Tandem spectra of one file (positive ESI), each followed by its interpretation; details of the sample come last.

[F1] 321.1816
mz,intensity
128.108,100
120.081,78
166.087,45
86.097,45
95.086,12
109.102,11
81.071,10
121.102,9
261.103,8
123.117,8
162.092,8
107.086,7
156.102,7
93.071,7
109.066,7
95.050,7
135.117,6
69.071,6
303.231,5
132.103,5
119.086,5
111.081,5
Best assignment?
Likely formula C17H24N2O4 ([M+H]+, ion C17H25N2O4+). Class: Carboxylic acids and derivatives. RT = 887 s.
Peak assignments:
- m/z 166.087 C9H12NO2+
- m/z 162.092 C10H12NO+
- m/z 156.102 C8H14NO2+
- m/z 135.117 C10H15+
- m/z 132.103 C6H14NO2+
- m/z 128.108 C7H14NO+
- m/z 123.117 C9H15+
- m/z 121.102 C9H13+
- m/z 120.081 C8H10N+
- m/z 119.086 C9H11+
- m/z 111.081 C7H11O+
- m/z 109.102 C8H13+
- m/z 109.066 C7H9O+
- m/z 107.086 C8H11+
- m/z 95.086 C7H11+
- m/z 95.050 C6H7O+
- m/z 93.071 C7H9+
- m/z 86.097 C5H12N+
- m/z 81.071 C6H9+
- m/z 69.071 C5H9+
Structure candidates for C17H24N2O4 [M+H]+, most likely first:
- 11% CCC(C)C(NC(C)=O)C(=O)NC(Cc1ccccc1)C(=O)O (in silico)
- 6% CC(=O)NC(CC(C)C)C(=O)NC(Cc1ccccc1)C(=O)O
- 83% not listed

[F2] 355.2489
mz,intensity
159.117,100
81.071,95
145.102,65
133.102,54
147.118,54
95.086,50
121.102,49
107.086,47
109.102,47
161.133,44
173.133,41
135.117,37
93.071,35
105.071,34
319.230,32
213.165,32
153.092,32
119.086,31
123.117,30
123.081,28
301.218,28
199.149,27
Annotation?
Best ion formula, uncertain: C20H35O5+. RT = 899 s.
Peak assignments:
- m/z 319.230 C20H31O3+ (loss of 2 H2O)
- m/z 301.218 C20H29O2+ (loss of 3 H2O)
- m/z 173.133 C13H17+
- m/z 161.133 C12H17+
- m/z 159.117 C12H15+
- m/z 153.092 C9H13O2+
- m/z 147.118 C11H15+
- m/z 145.102 C11H13+
- m/z 135.117 C10H15+
- m/z 133.102 C10H13+
- m/z 123.117 C9H15+
- m/z 123.081 C8H11O+
- m/z 121.102 C9H13+
- m/z 119.086 C9H11+
- m/z 109.102 C8H13+
- m/z 107.086 C8H11+
- m/z 105.071 C8H9+
- m/z 95.086 C7H11+
- m/z 93.071 C7H9+
- m/z 81.071 C6H9+

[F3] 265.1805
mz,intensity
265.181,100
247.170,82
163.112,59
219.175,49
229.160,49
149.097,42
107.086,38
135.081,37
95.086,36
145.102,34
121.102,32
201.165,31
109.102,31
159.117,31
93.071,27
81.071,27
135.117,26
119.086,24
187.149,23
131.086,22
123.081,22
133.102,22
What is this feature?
Ion formula C16H25O3+; adduct and structure open. RT = 894 s.
Peak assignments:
- m/z 265.181 precursor
- m/z 247.170 C16H23O2+ (loss of H2O)
- m/z 229.160 C16H21O+ (loss of 2 H2O)
- m/z 219.175 C15H23O+ (loss of CH2O2)
- m/z 201.165 C15H21+ (loss of CH2O2 + H2O)
- m/z 187.149 C14H19+ (loss of C2H6O3)
- m/z 163.112 C11H15O+
- m/z 159.117 C12H15+
- m/z 149.097 C10H13O+
- m/z 145.102 C11H13+
- m/z 135.117 C10H15+
- m/z 135.081 C9H11O+
- m/z 133.102 C10H13+
- m/z 131.086 C10H11+
- m/z 123.081 C8H11O+
- m/z 121.102 C9H13+
- m/z 119.086 C9H11+
- m/z 109.102 C8H13+
- m/z 107.086 C8H11+
- m/z 95.086 C7H11+
- m/z 93.071 C7H9+
- m/z 81.071 C6H9+

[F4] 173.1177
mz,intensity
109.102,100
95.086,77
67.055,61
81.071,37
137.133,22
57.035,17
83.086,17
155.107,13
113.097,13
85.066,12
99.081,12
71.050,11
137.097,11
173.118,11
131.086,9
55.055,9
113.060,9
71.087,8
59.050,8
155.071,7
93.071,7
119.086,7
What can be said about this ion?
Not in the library, but it fragments like FA 9:2 offset by +18.0106 = +H2O. That gives C9H17O3+. Likely change: water added: a hydrated form, or a less dehydrated ion of the same compound. Treat the relationship as a lead only. RT = 894 s.
Peak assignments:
- m/z 173.118 precursor
- m/z 155.107 C9H15O2+ (loss of H2O)
- m/z 137.097 C9H13O+ (loss of 2 H2O)
- m/z 119.086 C9H11+ (loss of 3 H2O)
- m/z 113.097 C7H13O+ (loss of C2H4O2)
- m/z 113.060 C6H9O2+ (loss of C3H8O)
- m/z 109.102 C8H13+ (loss of CH2O2 + H2O)
- m/z 99.081 C6H11O+ (loss of C3H6O2)
- m/z 95.086 C7H11+ (loss of C2H6O3)
- m/z 93.071 C7H9+ (loss of C2H8O3)
- m/z 85.066 C5H9O+ (loss of C4H8O2)
- m/z 83.086 C6H11+ (loss of C3H6O3)
- m/z 81.071 C6H9+ (loss of C3H8O3)
- m/z 71.050 C4H7O+
- m/z 67.055 C5H7+
- m/z 59.050 C3H7O+
- m/z 57.035 C3H5O+
- m/z 55.055 C4H7+

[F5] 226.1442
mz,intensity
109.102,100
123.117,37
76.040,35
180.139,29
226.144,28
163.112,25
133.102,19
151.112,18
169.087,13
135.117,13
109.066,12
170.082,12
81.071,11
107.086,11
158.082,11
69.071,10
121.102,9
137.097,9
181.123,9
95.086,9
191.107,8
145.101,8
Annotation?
Ion formula C12H20NO3+; adduct and structure open. Class: Carboxylic acids and derivatives. RT = 887 s.
Peak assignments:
- m/z 226.144 precursor
- m/z 191.107 C12H15O2+ (loss of H2O + NH3)
- m/z 181.123 C11H17O2+ (loss of CH3NO)
- m/z 180.139 C11H18NO+ (loss of CH2O2)
- m/z 170.082 C8H12NO3+ (loss of C4H8)
- m/z 169.087 C9H13O3+ (loss of C3H7N)
- m/z 163.112 C11H15O+ (loss of CH5NO2)
- m/z 158.082 C7H12NO3+ (loss of C5H8)
- m/z 151.112 C10H15O+ (loss of C2H5NO2)
- m/z 145.101 C11H13+ (loss of CH7NO3)
- m/z 137.097 C9H13O+ (loss of C3H7NO2)
- m/z 135.117 C10H15+ (loss of C2H5NO3)
- m/z 133.102 C10H13+ (loss of C2H7NO3)
- m/z 123.117 C9H15+
- m/z 121.102 C9H13+
- m/z 109.102 C8H13+
- m/z 109.066 C7H9O+
- m/z 107.086 C8H11+
- m/z 95.086 C7H11+
- m/z 81.071 C6H9+
- m/z 76.040 C2H6NO2+
- m/z 69.071 C5H9+

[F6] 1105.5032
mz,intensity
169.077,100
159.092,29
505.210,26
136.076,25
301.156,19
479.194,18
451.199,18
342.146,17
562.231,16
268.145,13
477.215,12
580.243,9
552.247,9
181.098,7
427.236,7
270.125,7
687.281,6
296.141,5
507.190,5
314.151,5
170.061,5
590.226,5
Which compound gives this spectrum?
Best formula C56H68N10O14 as [M+H]+; not identified further. RT = 888 s.
Peak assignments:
- m/z 342.146 C18H20N3O4+
- m/z 301.156 C17H21N2O3+
- m/z 296.141 C17H18N3O2+
- m/z 270.125 C15H16N3O2+
- m/z 268.145 C16H18N3O+
- m/z 181.098 C9H13N2O2+
- m/z 170.061 C11H8NO+
- m/z 169.077 C11H9N2+
- m/z 159.092 C10H11N2+
- m/z 136.076 C8H10NO+

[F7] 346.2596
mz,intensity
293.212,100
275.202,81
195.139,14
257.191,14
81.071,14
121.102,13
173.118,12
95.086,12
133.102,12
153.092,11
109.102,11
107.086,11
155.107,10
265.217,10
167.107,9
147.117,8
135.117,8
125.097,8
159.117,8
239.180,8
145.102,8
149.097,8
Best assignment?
Likely formula C18H32O5 ([M+NH4]+, ion C18H36NO5+). RT = 898 s.
Peak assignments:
- m/z 293.212 C18H29O3+ (loss of 2 H2O + NH3)
- m/z 275.202 C18H27O2+ (loss of H9NO3)
- m/z 265.217 C17H29O2+ (loss of CH7NO3)
- m/z 257.191 C18H25O+ (loss of H11NO4)
- m/z 173.118 C9H17O3+
- m/z 167.107 C10H15O2+
- m/z 159.117 C12H15+
- m/z 155.107 C9H15O2+
- m/z 153.092 C9H13O2+
- m/z 149.097 C10H13O+
- m/z 147.117 C11H15+
- m/z 145.102 C11H13+
- m/z 135.117 C10H15+
- m/z 133.102 C10H13+
- m/z 125.097 C8H13O+
- m/z 121.102 C9H13+
- m/z 109.102 C8H13+
- m/z 107.086 C8H11+
- m/z 95.086 C7H11+
- m/z 81.071 C6H9+

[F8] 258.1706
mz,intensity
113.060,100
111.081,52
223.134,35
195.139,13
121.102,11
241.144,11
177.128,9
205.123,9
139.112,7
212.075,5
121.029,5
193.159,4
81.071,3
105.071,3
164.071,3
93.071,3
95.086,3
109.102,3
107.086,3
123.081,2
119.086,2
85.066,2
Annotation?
Ion formula C13H24NO4+; adduct and structure open. Class: Lactones. RT = 897 s.
Peak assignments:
- m/z 241.144 C13H21O4+ (loss of NH3)
- m/z 223.134 C13H19O3+ (loss of H2O + NH3)
- m/z 205.123 C13H17O2+ (loss of 2 H2O + NH3)
- m/z 195.139 C12H19O2+ (loss of CH5NO2)
- m/z 177.128 C12H17O+ (loss of CH7NO3)
- m/z 139.112 C9H15O+
- m/z 121.102 C9H13+
- m/z 121.029 C7H5O2+
- m/z 113.060 C6H9O2+
- m/z 111.081 C7H11O+

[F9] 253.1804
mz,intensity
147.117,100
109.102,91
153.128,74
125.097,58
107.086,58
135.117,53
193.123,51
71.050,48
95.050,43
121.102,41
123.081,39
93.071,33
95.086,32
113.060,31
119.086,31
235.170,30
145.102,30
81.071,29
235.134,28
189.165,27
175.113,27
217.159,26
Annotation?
Likely formula C15H24O3 ([M+H]+, ion C15H25O3+). RT = 888 s.
Peak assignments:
- m/z 235.170 C15H23O2+ (loss of H2O)
- m/z 217.159 C15H21O+ (loss of 2 H2O)
- m/z 193.123 C12H17O2+ (loss of C3H8O)
- m/z 189.165 C14H21+ (loss of CH2O2 + H2O)
- m/z 175.113 C12H15O+ (loss of C3H10O2)
- m/z 153.128 C10H17O+
- m/z 147.117 C11H15+
- m/z 135.117 C10H15+
- m/z 125.097 C8H13O+
- m/z 123.081 C8H11O+
- m/z 121.102 C9H13+
- m/z 119.086 C9H11+
- m/z 113.060 C6H9O2+
- m/z 109.102 C8H13+
- m/z 107.086 C8H11+
- m/z 95.086 C7H11+
- m/z 95.050 C6H7O+
- m/z 93.071 C7H9+
- m/z 81.071 C6H9+
- m/z 71.050 C4H7O+

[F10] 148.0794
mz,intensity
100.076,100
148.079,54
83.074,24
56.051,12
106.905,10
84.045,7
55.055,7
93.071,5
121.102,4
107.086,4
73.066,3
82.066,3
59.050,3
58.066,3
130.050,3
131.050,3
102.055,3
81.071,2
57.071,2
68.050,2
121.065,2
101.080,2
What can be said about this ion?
Likely formula C6H13NOS ([M+H]+, ion C6H14NOS+). RT = 897 s.
Peak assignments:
- m/z 148.079 precursor
- m/z 100.076 C5H10NO+ (loss of CH4S)
- m/z 84.045 C4H6NO+ (loss of C2H8S)
- m/z 56.051 C3H6N+ (loss of C3H8OS)
- m/z 55.055 C4H7+ (loss of C2H7NOS)

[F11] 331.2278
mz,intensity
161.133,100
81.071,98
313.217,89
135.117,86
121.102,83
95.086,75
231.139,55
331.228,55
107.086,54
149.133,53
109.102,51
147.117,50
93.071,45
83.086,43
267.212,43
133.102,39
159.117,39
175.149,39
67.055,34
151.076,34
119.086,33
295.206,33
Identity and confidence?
Ion formula C21H31O3+; adduct and structure open. Class: Steroids and steroid derivatives. RT = 893 s.
Peak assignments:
- m/z 331.228 precursor
- m/z 313.217 C21H29O2+ (loss of H2O)
- m/z 267.212 C20H27+ (loss of CH2O2 + H2O)
- m/z 231.139 C15H19O2+
- m/z 175.149 C13H19+
- m/z 161.133 C12H17+
- m/z 159.117 C12H15+
- m/z 151.076 C9H11O2+
- m/z 149.133 C11H17+
- m/z 147.117 C11H15+
- m/z 135.117 C10H15+
- m/z 133.102 C10H13+
- m/z 121.102 C9H13+
- m/z 119.086 C9H11+
- m/z 109.102 C8H13+
- m/z 107.086 C8H11+
- m/z 95.086 C7H11+
- m/z 93.071 C7H9+
- m/z 83.086 C6H11+
- m/z 81.071 C6H9+
- m/z 67.055 C5H7+

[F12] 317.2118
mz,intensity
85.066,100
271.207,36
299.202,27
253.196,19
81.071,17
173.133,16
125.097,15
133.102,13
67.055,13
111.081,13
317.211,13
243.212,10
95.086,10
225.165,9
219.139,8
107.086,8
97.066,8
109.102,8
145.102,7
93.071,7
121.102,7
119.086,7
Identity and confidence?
Ion formula C20H29O3+; adduct and structure open. RT = 897 s.
Peak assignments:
- m/z 317.211 precursor
- m/z 299.202 C20H27O2+ (loss of H2O)
- m/z 271.207 C19H27O+ (loss of CH2O2)
- m/z 253.196 C19H25+ (loss of CH2O2 + H2O)
- m/z 243.212 C18H27+ (loss of C2H2O3)
- m/z 225.165 C17H21+ (loss of C3H8O3)
- m/z 219.139 C14H19O2+ (loss of C6H10O)
- m/z 173.133 C13H17+
- m/z 145.102 C11H13+
- m/z 133.102 C10H13+
- m/z 125.097 C8H13O+
- m/z 121.102 C9H13+
- m/z 119.086 C9H11+
- m/z 111.081 C7H11O+
- m/z 109.102 C8H13+
- m/z 107.086 C8H11+
- m/z 97.066 C6H9O+
- m/z 95.086 C7H11+
- m/z 93.071 C7H9+
- m/z 85.066 C5H9O+
- m/z 81.071 C6H9+
- m/z 67.055 C5H7+

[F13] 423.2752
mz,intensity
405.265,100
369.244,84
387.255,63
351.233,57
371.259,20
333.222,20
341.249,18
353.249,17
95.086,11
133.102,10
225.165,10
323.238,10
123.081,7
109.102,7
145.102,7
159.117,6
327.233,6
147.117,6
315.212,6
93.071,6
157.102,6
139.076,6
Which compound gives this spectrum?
Likely formula C24H38O6 ([M+H]+, ion C24H39O6+). Class: Steroids and steroid derivatives. RT = 890 s.
Peak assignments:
- m/z 405.265 C24H37O5+ (loss of H2O)
- m/z 387.255 C24H35O4+ (loss of 2 H2O)
- m/z 369.244 C24H33O3+ (loss of 3 H2O)
- m/z 351.233 C24H31O2+ (loss of H8O4)
- m/z 341.249 C23H33O2+ (loss of CH6O4)
- m/z 333.222 C24H29O+ (loss of H10O5)
- m/z 327.233 C22H31O2+ (loss of C2H8O4)
- m/z 323.238 C23H31O+
- m/z 225.165 C17H21+
- m/z 159.117 C12H15+
- m/z 157.102 C12H13+
- m/z 147.117 C11H15+
- m/z 145.102 C11H13+
- m/z 139.076 C8H11O2+
- m/z 133.102 C10H13+
- m/z 123.081 C8H11O+
- m/z 109.102 C8H13+
- m/z 95.086 C7H11+
- m/z 93.071 C7H9+
Structure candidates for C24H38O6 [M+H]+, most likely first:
- 16% CC(CCC(=O)O)C1CCC2C3C(O)CC4CC(O)CCC4(C)C3C(=O)C(O)C12C
- 13% CC(CCC(=O)O)C1CCC2C3C(=O)C(O)C4CC(O)CCC4(C)C3CC(O)C12C
- 71% not listed

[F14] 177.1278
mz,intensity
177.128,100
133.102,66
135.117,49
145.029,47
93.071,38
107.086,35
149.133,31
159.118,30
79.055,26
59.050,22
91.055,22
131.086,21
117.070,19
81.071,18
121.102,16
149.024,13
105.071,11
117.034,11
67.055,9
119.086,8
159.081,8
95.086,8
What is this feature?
Ion formula C12H17O+; adduct and structure open. RT = 891 s.
Peak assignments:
- m/z 177.128 precursor
- m/z 159.118 C12H15+ (loss of H2O)
- m/z 149.133 C11H17+ (loss of CO)
- m/z 135.117 C10H15+ (loss of C2H2O)
- m/z 133.102 C10H13+ (loss of C2H4O)
- m/z 131.086 C10H11+ (loss of C2H6O)
- m/z 121.102 C9H13+ (loss of C3H4O)
- m/z 119.086 C9H11+ (loss of C3H6O)
- m/z 117.070 C9H9+ (loss of C3H8O)
- m/z 107.086 C8H11+ (loss of C4H6O)
- m/z 105.071 C8H9+ (loss of C4H8O)
- m/z 95.086 C7H11+ (loss of C5H6O)
- m/z 93.071 C7H9+ (loss of C5H8O)
- m/z 91.055 C7H7+ (loss of C5H10O)
- m/z 81.071 C6H9+ (loss of C6H8O)
- m/z 79.055 C6H7+ (loss of C6H10O)
- m/z 67.055 C5H7+
- m/z 59.050 C3H7O+

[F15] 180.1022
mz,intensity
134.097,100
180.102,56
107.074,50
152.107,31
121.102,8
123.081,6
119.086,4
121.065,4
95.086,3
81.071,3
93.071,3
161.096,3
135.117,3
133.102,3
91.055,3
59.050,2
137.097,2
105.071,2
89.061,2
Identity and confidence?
Ion formula C10H14NO2+; adduct and structure open. Class: Carboxylic acids and derivatives. RT = 888 s.
Peak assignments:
- m/z 180.102 precursor
- m/z 152.107 C9H14NO+ (loss of CO)
- m/z 134.097 C9H12N+ (loss of CH2O2)
- m/z 123.081 C8H11O+ (loss of C2H3NO)
- m/z 121.102 C9H13+ (loss of CHNO2)
- m/z 121.065 C8H9O+ (loss of C2H5NO)
- m/z 119.086 C9H11+ (loss of CH3NO2)
- m/z 107.074 C7H9N+•

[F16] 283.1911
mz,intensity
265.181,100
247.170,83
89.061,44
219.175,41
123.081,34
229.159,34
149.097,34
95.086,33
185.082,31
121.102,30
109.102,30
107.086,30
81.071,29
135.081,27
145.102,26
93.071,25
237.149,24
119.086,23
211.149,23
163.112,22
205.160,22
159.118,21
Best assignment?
Likely formula C16H26O4 ([M+H]+, ion C16H27O4+). RT = 894 s.
Peak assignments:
- m/z 265.181 C16H25O3+ (loss of H2O)
- m/z 247.170 C16H23O2+ (loss of 2 H2O)
- m/z 237.149 C14H21O3+ (loss of C2H6O)
- m/z 229.159 C16H21O+ (loss of 3 H2O)
- m/z 219.175 C15H23O+ (loss of CH2O2 + H2O)
- m/z 211.149 C16H19+ (loss of H8O4)
- m/z 205.160 C14H21O+ (loss of C2H6O3)
- m/z 185.082 C9H13O4+ (loss of C7H14)
- m/z 163.112 C11H15O+
- m/z 149.097 C10H13O+
- m/z 145.102 C11H13+
- m/z 135.081 C9H11O+
- m/z 123.081 C8H11O+
- m/z 121.102 C9H13+
- m/z 119.086 C9H11+
- m/z 109.102 C8H13+
- m/z 107.086 C8H11+
- m/z 95.086 C7H11+
- m/z 93.071 C7H9+
- m/z 81.071 C6H9+

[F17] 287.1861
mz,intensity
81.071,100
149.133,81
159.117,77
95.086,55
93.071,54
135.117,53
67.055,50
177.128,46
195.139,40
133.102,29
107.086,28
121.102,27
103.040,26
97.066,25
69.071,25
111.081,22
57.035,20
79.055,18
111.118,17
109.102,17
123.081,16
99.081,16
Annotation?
Ion formula C15H27O5+; adduct and structure open. RT = 895 s.
Peak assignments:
- m/z 195.139 C12H19O2+ (loss of C3H8O3)
- m/z 177.128 C12H17O+
- m/z 159.117 C12H15+
- m/z 149.133 C11H17+
- m/z 135.117 C10H15+
- m/z 133.102 C10H13+
- m/z 123.081 C8H11O+
- m/z 121.102 C9H13+
- m/z 111.118 C8H15+
- m/z 111.081 C7H11O+
- m/z 109.102 C8H13+
- m/z 107.086 C8H11+
- m/z 103.040 C4H7O3+
- m/z 99.081 C6H11O+
- m/z 97.066 C6H9O+
- m/z 95.086 C7H11+
- m/z 93.071 C7H9+
- m/z 81.071 C6H9+
- m/z 79.055 C6H7+
- m/z 69.071 C5H9+
- m/z 67.055 C5H7+
- m/z 57.035 C3H5O+

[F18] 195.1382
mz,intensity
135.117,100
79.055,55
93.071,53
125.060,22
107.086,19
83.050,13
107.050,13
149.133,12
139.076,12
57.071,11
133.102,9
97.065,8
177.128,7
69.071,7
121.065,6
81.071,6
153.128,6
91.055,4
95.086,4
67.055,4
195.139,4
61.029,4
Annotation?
Ion formula C12H19O2+; adduct and structure open. RT = 890 s.
Peak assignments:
- m/z 195.139 precursor
- m/z 177.128 C12H17O+ (loss of H2O)
- m/z 153.128 C10H17O+ (loss of C2H2O)
- m/z 149.133 C11H17+ (loss of CH2O2)
- m/z 139.076 C8H11O2+ (loss of C4H8)
- m/z 135.117 C10H15+ (loss of C2H4O2)
- m/z 133.102 C10H13+ (loss of C2H6O2)
- m/z 125.060 C7H9O2+ (loss of C5H10)
- m/z 121.065 C8H9O+ (loss of C4H10O)
- m/z 107.086 C8H11+ (loss of C4H8O2)
- m/z 107.050 C7H7O+ (loss of C5H12O)
- m/z 97.065 C6H9O+ (loss of C6H10O)
- m/z 95.086 C7H11+
- m/z 93.071 C7H9+
- m/z 91.055 C7H7+
- m/z 83.050 C5H7O+
- m/z 81.071 C6H9+
- m/z 79.055 C6H7+
- m/z 69.071 C5H9+
- m/z 57.071 C4H9+

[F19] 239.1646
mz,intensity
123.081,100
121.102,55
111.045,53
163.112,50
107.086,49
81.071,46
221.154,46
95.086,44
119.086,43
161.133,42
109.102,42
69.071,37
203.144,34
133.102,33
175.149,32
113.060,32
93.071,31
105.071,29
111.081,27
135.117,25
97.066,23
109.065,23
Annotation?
Ion formula C14H23O3+; adduct and structure open. RT = 887 s.
Peak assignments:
- m/z 221.154 C14H21O2+ (loss of H2O)
- m/z 203.144 C14H19O+ (loss of 2 H2O)
- m/z 175.149 C13H19+ (loss of CH2O2 + H2O)
- m/z 163.112 C11H15O+ (loss of C3H8O2)
- m/z 161.133 C12H17+ (loss of C2H6O3)
- m/z 135.117 C10H15+
- m/z 133.102 C10H13+
- m/z 123.081 C8H11O+
- m/z 121.102 C9H13+
- m/z 119.086 C9H11+
- m/z 113.060 C6H9O2+
- m/z 111.081 C7H11O+
- m/z 111.045 C6H7O2+
- m/z 109.102 C8H13+
- m/z 109.065 C7H9O+
- m/z 107.086 C8H11+
- m/z 105.071 C8H9+
- m/z 97.066 C6H9O+
- m/z 95.086 C7H11+
- m/z 93.071 C7H9+
- m/z 81.071 C6H9+
- m/z 69.071 C5H9+

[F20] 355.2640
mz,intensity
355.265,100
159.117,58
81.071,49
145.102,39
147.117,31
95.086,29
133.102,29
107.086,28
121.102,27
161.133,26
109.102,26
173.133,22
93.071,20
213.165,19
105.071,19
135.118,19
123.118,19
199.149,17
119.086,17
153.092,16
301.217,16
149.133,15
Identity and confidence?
Best ion formula, uncertain: C24H35O2+. RT = 898 s.
Peak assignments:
- m/z 355.265 precursor
- m/z 301.217 C20H29O2+ (loss of C4H6)
- m/z 213.165 C16H21+
- m/z 199.149 C15H19+
- m/z 173.133 C13H17+
- m/z 161.133 C12H17+
- m/z 159.117 C12H15+
- m/z 153.092 C9H13O2+
- m/z 149.133 C11H17+
- m/z 147.117 C11H15+
- m/z 145.102 C11H13+
- m/z 135.118 C10H15+
- m/z 133.102 C10H13+
- m/z 123.118 C9H15+
- m/z 121.102 C9H13+
- m/z 119.086 C9H11+
- m/z 109.102 C8H13+
- m/z 107.086 C8H11+
- m/z 105.071 C8H9+
- m/z 95.086 C7H11+
- m/z 93.071 C7H9+
- m/z 81.071 C6H9+

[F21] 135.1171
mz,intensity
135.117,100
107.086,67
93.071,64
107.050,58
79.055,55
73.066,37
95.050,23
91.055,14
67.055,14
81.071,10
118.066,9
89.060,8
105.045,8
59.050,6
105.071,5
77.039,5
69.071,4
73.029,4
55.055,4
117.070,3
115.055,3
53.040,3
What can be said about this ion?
Ion formula C10H15+; adduct and structure open. May be an in-source fragment. RT = 892 s.
Peak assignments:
- m/z 135.117 precursor
- m/z 107.086 C8H11+ (loss of C2H4)
- m/z 105.071 C8H9+ (loss of C2H6)
- m/z 93.071 C7H9+ (loss of C3H6)
- m/z 91.055 C7H7+ (loss of C3H8)
- m/z 81.071 C6H9+ (loss of C4H6)
- m/z 79.055 C6H7+ (loss of C4H8)
- m/z 77.039 C6H5+ (loss of C4H10)
- m/z 69.071 C5H9+ (loss of C5H6)
- m/z 67.055 C5H7+ (loss of C5H8)
- m/z 55.055 C4H7+ (loss of C6H8)

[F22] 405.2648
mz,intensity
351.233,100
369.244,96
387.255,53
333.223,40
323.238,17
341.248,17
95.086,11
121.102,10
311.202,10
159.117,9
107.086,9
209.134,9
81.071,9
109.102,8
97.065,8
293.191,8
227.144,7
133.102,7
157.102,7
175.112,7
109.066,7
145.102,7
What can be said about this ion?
Ion formula C24H37O5+; adduct and structure open. Class: Steroids and steroid derivatives. RT = 894 s.
Peak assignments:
- m/z 387.255 C24H35O4+ (loss of H2O)
- m/z 369.244 C24H33O3+ (loss of 2 H2O)
- m/z 351.233 C24H31O2+ (loss of 3 H2O)
- m/z 341.248 C23H33O2+ (loss of CH2O2 + H2O)
- m/z 333.223 C24H29O+ (loss of H8O4)
- m/z 323.238 C23H31O+ (loss of CH6O4)
- m/z 311.202 C21H27O2+ (loss of C3H10O3)
- m/z 293.191 C21H25O+
- m/z 227.144 C16H19O+
- m/z 209.134 C16H17+
- m/z 175.112 C12H15O+
- m/z 159.117 C12H15+
- m/z 157.102 C12H13+
- m/z 145.102 C11H13+
- m/z 133.102 C10H13+
- m/z 121.102 C9H13+
- m/z 109.102 C8H13+
- m/z 109.066 C7H9O+
- m/z 107.086 C8H11+
- m/z 97.065 C6H9O+
- m/z 95.086 C7H11+
- m/z 81.071 C6H9+

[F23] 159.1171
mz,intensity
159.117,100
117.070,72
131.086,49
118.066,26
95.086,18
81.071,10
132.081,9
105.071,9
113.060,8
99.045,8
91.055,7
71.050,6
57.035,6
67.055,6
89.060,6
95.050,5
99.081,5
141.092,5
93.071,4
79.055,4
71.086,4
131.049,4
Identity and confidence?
Ion formula C12H15+; adduct and structure open. May be an in-source fragment. RT = 886 s.
Peak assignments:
- m/z 159.117 precursor
- m/z 131.086 C10H11+ (loss of C2H4)
- m/z 117.070 C9H9+ (loss of C3H6)
- m/z 105.071 C8H9+ (loss of C4H6)
- m/z 95.086 C7H11+ (loss of C5H4)
- m/z 93.071 C7H9+ (loss of C5H6)
- m/z 91.055 C7H7+ (loss of C5H8)
- m/z 81.071 C6H9+ (loss of C6H6)
- m/z 79.055 C6H7+ (loss of C6H8)
- m/z 71.086 C5H11+ (loss of C7H4)
- m/z 67.055 C5H7+ (loss of C7H8)

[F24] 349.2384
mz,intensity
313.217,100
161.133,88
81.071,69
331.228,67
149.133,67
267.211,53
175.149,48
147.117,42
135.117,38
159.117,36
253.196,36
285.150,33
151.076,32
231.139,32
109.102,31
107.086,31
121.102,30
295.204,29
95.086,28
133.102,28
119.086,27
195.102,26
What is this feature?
Ion formula C21H33O4+; adduct and structure open. RT = 893 s.
Peak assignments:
- m/z 331.228 C21H31O3+ (loss of H2O)
- m/z 313.217 C21H29O2+ (loss of 2 H2O)
- m/z 267.211 C20H27+ (loss of CH6O4)
- m/z 253.196 C19H25+ (loss of C2H8O4)
- m/z 231.139 C15H19O2+
- m/z 195.102 C11H15O3+
- m/z 175.149 C13H19+
- m/z 161.133 C12H17+
- m/z 159.117 C12H15+
- m/z 151.076 C9H11O2+
- m/z 149.133 C11H17+
- m/z 147.117 C11H15+
- m/z 135.117 C10H15+
- m/z 133.102 C10H13+
- m/z 121.102 C9H13+
- m/z 119.086 C9H11+
- m/z 109.102 C8H13+
- m/z 107.086 C8H11+
- m/z 95.086 C7H11+
- m/z 81.071 C6H9+

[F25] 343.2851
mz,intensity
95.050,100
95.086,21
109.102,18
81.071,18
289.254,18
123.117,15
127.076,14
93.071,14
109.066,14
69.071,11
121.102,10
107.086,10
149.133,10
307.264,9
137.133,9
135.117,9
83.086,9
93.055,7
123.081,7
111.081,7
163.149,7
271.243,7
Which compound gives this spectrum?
Likely formula C20H38O4 ([M+H]+, ion C20H39O4+). RT = 885 s.
Peak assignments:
- m/z 307.264 C20H35O2+ (loss of 2 H2O)
- m/z 289.254 C20H33O+ (loss of 3 H2O)
- m/z 271.243 C20H31+ (loss of H8O4)
- m/z 163.149 C12H19+
- m/z 149.133 C11H17+
- m/z 137.133 C10H17+
- m/z 135.117 C10H15+
- m/z 127.076 C7H11O2+
- m/z 123.117 C9H15+
- m/z 123.081 C8H11O+
- m/z 121.102 C9H13+
- m/z 111.081 C7H11O+
- m/z 109.102 C8H13+
- m/z 109.066 C7H9O+
- m/z 107.086 C8H11+
- m/z 95.086 C7H11+
- m/z 95.050 C6H7O+
- m/z 93.071 C7H9+
- m/z 93.055 C3H9O3+
- m/z 83.086 C6H11+
- m/z 81.071 C6H9+
- m/z 69.071 C5H9+

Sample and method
Species: Mus musculus
Acquired on: Q-Exactive
Study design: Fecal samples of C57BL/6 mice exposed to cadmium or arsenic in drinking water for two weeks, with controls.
Method: nanoLC Q-Exactive positive DDA
Strain: C57BL/6
Medium: drinking water
Time: 2 weeks exposure
Material: feces
Study: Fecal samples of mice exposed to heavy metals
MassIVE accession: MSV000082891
